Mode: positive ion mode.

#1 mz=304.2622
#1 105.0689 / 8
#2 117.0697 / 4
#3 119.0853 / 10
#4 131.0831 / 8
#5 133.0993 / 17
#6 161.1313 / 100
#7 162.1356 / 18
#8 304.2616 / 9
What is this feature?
Composition C20H34NO+; not identified further. Confidence 1.00. It comes off at 5.9 min.
Annotated peaks: 105.0689 C8H9+ | 117.0697 C9H9+ | 119.0853 C9H11+ | 133.0993 C10H13+ | 161.1313 C12H17+ | 304.2616 precursor

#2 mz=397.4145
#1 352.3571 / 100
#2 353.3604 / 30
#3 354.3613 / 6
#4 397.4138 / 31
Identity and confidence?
Likely formula C25H52N2O ([M+H]+, ion C25H53N2O+). Likely class: Fatty Acyls. Confidence 0.98. It comes off at 9.4 min.
Annotated peaks: 352.3571 C23H46NO+ loss of C2H7N | 397.4138 precursor
Structure candidates for C25H52N2O [M+H]+, most likely first: N-[3-(dimethylamino)propyl]icosanamide, CCCCCCCCCCCCCCCCCCCC(=O)NCCCN(C)C: 48% | something else: 52%

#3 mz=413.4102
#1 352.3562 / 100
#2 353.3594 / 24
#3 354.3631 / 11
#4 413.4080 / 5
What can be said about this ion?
Composition C25H53N2O2+; not identified further. Confidence 0.96. It comes off at 9.4 min.
Annotated peaks: 352.3562 C23H46NO+ loss of C2H7NO | 413.4080 precursor

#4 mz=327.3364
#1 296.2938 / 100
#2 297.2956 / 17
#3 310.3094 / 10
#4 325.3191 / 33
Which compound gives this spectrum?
Likely formula C20H42N2O ([M+H]+, ion C20H43N2O+). Confidence 0.99. It comes off at 7.7 min.
Annotated peaks: 296.2938 C19H38NO+ loss of CH5N | 310.3094 C20H40NO+ loss of NH3
Structure candidates for C20H42N2O [M+H]+, most likely first: N-[3-(methylamino)propyl]hexadecanamide, CCCCCCCCCCCCCCCC(=O)NCCCNC: 45% | something else: 55%

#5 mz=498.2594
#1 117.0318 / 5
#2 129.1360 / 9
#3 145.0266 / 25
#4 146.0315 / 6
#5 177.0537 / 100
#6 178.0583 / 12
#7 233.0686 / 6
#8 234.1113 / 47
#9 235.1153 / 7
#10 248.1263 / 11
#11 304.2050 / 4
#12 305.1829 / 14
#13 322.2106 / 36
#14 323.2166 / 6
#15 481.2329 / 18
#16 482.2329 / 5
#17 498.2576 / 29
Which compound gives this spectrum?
Composition C27H36N3O6+; not identified further. Likely class: Phenols. Confidence 1.00. It comes off at 4.2 min.
Annotated peaks: 177.0537 C10H9O3+ | 234.1113 C13H16NO3+ | 322.2106 C17H28N3O3+ | 481.2329 C27H33N2O6+ loss of NH3 | 482.2329 C26H32N3O6+ loss of CH4 | 498.2576 precursor

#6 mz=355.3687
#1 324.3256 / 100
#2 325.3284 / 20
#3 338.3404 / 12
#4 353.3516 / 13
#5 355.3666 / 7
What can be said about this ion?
Likely formula C22H46N2O ([M+H]+, ion C22H47N2O+). Confidence 0.97. It comes off at 8.5 min.
Annotated peaks: 324.3256 C21H42NO+ loss of CH5N | 338.3404 C22H44NO+ loss of NH3 | 355.3666 precursor
Structure candidates for C22H46N2O [M+H]+, most likely first: N-[3-(methylamino)propyl]octadecanamide, CCCCCCCCCCCCCCCCCC(=O)NCCCNC: 13% | CCCCCCCCCCCCCCCCCC(=O)N(C)CCCN (in silico): 3% | something else: 84%

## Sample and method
Organism listed for the study: Homo sapiens
Mass spectrometer: maXis
Preparation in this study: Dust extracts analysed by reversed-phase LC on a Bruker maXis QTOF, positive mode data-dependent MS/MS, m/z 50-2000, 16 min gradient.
Material: child mattress dust
Health: no asthma
Data set: Mattress Dust
MassIVE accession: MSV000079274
